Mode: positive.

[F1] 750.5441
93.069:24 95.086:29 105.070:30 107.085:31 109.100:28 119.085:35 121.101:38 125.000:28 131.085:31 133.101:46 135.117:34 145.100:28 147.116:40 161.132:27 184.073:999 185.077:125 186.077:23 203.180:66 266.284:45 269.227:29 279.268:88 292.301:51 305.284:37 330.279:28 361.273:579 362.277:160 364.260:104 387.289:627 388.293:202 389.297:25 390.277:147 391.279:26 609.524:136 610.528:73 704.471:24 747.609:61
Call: Ion formula C43H77NO7P+; adduct and structure open. Likely class: Glycerophospholipids. (p = 0.95). Observed at 584 s.
Fragment ions: m/z 133.101 C10H13+; m/z 203.180 C15H23+; m/z 266.284 C18H36N+; m/z 279.268 C19H35O+; m/z 361.273 C23H37O3+; m/z 364.260 C18H39NO4P+; m/z 387.289 C25H39O3+; m/z 609.524 C41H69O3+

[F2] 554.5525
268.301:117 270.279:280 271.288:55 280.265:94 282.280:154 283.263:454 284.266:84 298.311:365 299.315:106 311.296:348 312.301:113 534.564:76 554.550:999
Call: Ion formula C35H72NO3+; adduct and structure open. (p = 0.96). Observed at 593 s.
Fragment ions: m/z 270.279 C17H36NO+; m/z 282.280 C18H36NO+; m/z 283.263 C18H35O2+; m/z 298.311 C19H40NO+; m/z 554.550 C35H72NO3+ (precursor)

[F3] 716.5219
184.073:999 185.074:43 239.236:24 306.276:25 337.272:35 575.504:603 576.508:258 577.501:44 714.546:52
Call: Ion formula C39H75NO8P+; adduct and structure open. Likely class: Glycerophospholipids. (p = 1.00). Observed at 594 s.
Fragment ions: m/z 575.504 C37H67O4+

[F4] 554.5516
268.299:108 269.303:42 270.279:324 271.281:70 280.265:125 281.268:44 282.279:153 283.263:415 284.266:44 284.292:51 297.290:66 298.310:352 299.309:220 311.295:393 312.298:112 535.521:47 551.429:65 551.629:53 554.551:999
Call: Ion formula C35H72NO3+; adduct and structure open. (p = 0.96). Observed at 594 s.
Fragment ions: m/z 268.299 C18H38N+; m/z 270.279 C17H36NO+; m/z 282.279 C18H36NO+; m/z 283.263 C18H35O2+; m/z 298.310 C19H40NO+; m/z 311.295 C20H39O2+; m/z 554.551 C35H72NO3+ (precursor)

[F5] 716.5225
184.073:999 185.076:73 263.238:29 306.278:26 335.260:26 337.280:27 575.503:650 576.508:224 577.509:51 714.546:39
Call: Ion formula C39H75NO8P+; adduct and structure open. Likely class: Glycerophospholipids. (p = 1.00). Observed at 596 s.
Fragment ions: m/z 575.503 C37H67O4+

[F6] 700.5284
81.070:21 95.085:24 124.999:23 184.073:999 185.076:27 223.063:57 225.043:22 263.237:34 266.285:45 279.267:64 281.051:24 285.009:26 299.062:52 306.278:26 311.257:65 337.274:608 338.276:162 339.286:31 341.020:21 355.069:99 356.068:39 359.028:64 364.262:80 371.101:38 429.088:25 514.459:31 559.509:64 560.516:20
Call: Ion formula C39H75NO7P+; adduct and structure open. Likely class: Glycerophospholipids. (p = 0.99). Observed at 600 s.
Fragment ions: m/z 279.267 C19H35O+; m/z 311.257 C19H35O3+; m/z 337.274 C21H37O3+; m/z 559.509 C37H67O3+

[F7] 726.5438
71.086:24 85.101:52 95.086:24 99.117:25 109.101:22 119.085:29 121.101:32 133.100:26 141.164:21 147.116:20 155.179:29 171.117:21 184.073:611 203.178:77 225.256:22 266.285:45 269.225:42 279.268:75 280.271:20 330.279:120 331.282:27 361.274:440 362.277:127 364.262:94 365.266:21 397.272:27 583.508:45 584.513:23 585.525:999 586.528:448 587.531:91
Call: Ion formula C41H77NO7P+; adduct and structure open. Likely class: Glycerophospholipids. (p = 0.98). Observed at 602 s.
Fragment ions: m/z 85.101 C6H13+; m/z 203.178 C15H23+; m/z 266.285 C18H36N+; m/z 269.225 C20H29+; m/z 279.268 C19H35O+; m/z 330.279 C22H36NO+; m/z 361.274 C23H37O3+; m/z 364.262 C25H34NO+; m/z 583.508 C39H67O3+; m/z 585.525 C39H69O3+

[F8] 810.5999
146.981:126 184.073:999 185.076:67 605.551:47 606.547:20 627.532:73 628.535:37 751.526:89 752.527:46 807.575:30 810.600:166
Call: Ion formula C44H86NNaO8P+; adduct and structure open. Likely class: Glycerophospholipids. (p = 0.95). Observed at 602 s.
Fragment ions: m/z 146.981 C2H5NaO4P+; m/z 605.551 C39H73O4+; m/z 751.526 C41H77NaO8P+ (loss of C3H9N); m/z 810.600 C44H86NNaO8P+ (precursor)

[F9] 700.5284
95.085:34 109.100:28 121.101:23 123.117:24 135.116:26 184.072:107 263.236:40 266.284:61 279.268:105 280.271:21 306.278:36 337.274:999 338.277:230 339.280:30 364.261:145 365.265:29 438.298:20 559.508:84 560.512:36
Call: Ion formula C39H75NO7P+; adduct and structure open. Likely class: Glycerophospholipids. (p = 1.00). Observed at 603 s.
Fragment ions: m/z 266.284 C18H36N+; m/z 279.268 C19H35O+; m/z 337.274 C21H37O3+; m/z 364.261 C18H39NO4P+; m/z 559.508 C37H67O3+

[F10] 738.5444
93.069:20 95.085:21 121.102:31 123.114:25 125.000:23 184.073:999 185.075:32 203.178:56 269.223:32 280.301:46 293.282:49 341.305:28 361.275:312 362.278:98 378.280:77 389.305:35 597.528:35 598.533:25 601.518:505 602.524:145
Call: ether phosphatidylcholine; PC O-34:5; C42H76NO7P; [M+H]+. Observed at 608 s.
Fragment ions: m/z 203.178 C15H23+; m/z 293.282 C20H37O+; m/z 378.280 C26H36NO+; m/z 601.518 C39H69O4+

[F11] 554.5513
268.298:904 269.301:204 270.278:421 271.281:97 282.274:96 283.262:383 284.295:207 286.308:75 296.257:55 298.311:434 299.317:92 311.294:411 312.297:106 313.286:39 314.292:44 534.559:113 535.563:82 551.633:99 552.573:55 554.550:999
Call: Ion formula C35H72NO3+; adduct and structure open. (p = 0.96). Observed at 610 s.
Fragment ions: m/z 268.298 C18H38N+; m/z 270.278 C17H36NO+; m/z 283.262 C18H35O2+; m/z 284.295 C18H38NO+; m/z 296.257 C18H34NO2+; m/z 298.311 C19H40NO+; m/z 311.294 C20H39O2+; m/z 554.550 C35H72NO3+ (precursor)

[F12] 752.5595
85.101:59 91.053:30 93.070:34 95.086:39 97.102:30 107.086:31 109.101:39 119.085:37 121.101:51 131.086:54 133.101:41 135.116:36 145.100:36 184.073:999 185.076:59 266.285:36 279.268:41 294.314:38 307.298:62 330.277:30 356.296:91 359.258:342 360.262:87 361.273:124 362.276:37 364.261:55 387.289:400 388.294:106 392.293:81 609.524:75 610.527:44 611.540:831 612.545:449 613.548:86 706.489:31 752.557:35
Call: Ion formula C43H79NO7P+; adduct and structure open. Likely class: Glycerophospholipids. (p = 0.92). Observed at 615 s.
Fragment ions: m/z 85.101 C6H13+; m/z 121.101 C9H13+; m/z 131.086 C10H11+; m/z 133.101 C10H13+; m/z 279.268 C19H35O+; m/z 307.298 C21H39O+; m/z 359.258 C23H35O3+; m/z 361.273 C23H37O3+; m/z 364.261 C18H39NO4P+; m/z 387.289 C25H39O3+; m/z 609.524 C41H69O3+; m/z 611.540 C41H71O3+; m/z 612.545 C37H75NO3P+; m/z 752.557 C43H79NO7P+ (precursor)

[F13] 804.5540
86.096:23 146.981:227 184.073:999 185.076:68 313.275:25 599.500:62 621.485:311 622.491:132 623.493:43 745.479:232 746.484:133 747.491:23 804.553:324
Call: Lipid PC 38:7 (C46H78NO8P, [M+H]+); chains and positions are not fixed. (p = 0.94). Observed at 622 s.
Fragment ions: m/z 599.500 C39H67O4+; m/z 745.479 C43H70O8P+ (loss of C3H9N); m/z 746.484 C43H71O8P+•; m/z 804.553 C46H79NO8P+ (precursor)

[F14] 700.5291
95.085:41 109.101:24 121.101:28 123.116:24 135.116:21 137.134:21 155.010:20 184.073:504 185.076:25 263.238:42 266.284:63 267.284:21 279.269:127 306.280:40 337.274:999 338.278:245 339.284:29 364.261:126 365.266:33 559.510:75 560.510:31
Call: Ion formula C39H75NO7P+; adduct and structure open. Likely class: Glycerophospholipids. (p = 1.00). Observed at 634 s.
Fragment ions: m/z 95.085 C7H11+; m/z 266.284 C18H36N+; m/z 306.280 C20H36NO+; m/z 337.274 C21H37O3+

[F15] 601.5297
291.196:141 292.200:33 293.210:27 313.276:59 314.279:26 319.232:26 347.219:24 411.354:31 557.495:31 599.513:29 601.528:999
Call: Not annotated. Observed at 637 s.

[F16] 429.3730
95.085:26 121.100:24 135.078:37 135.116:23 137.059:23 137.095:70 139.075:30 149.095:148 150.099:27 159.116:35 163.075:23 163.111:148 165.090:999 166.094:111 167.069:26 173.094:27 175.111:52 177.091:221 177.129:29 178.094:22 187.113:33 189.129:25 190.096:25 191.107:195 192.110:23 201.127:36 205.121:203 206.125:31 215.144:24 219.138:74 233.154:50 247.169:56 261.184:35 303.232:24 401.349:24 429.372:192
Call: Ion formula C29H49O2+; adduct and structure open. Likely class: Prenol lipids. (p = 0.96). Observed at 638 s.
Fragment ions: m/z 137.095 C9H13O+; m/z 149.095 C10H13O+; m/z 163.111 C11H15O+; m/z 165.090 C10H13O2+; m/z 175.111 C12H15O+; m/z 177.091 C11H13O2+; m/z 191.107 C12H15O2+; m/z 219.138 C14H19O2+; m/z 247.169 C16H23O2+; m/z 429.372 C29H49O2+ (precursor)

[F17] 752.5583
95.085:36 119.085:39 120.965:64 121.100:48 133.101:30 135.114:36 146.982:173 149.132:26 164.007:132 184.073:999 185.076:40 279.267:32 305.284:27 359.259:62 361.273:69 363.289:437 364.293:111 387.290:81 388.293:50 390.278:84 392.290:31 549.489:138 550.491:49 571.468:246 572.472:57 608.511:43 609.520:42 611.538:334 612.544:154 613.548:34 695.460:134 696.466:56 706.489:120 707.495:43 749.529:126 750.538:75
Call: Ion formula C43H79NO7P+; adduct and structure open. Likely class: Glycerophospholipids. (p = 0.92). Observed at 642 s.
Fragment ions: m/z 359.259 C23H35O3+; m/z 361.273 C23H37O3+; m/z 363.289 C23H39O3+; m/z 390.278 C27H36NO+; m/z 609.520 C34H74O6P+; m/z 611.538 C41H71O3+

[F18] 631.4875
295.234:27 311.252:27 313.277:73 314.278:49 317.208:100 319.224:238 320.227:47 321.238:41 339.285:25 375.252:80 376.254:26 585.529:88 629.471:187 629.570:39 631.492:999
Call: Unknown. Observed at 653 s.

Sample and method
Source given for the study: food metagenome
Mass spectrometer: maXis
Material: food and beverage
Method: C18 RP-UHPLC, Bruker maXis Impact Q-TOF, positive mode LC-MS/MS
Extract: ethanol
Project: Global Foodomics dataset 3500
Tags: food
Accession: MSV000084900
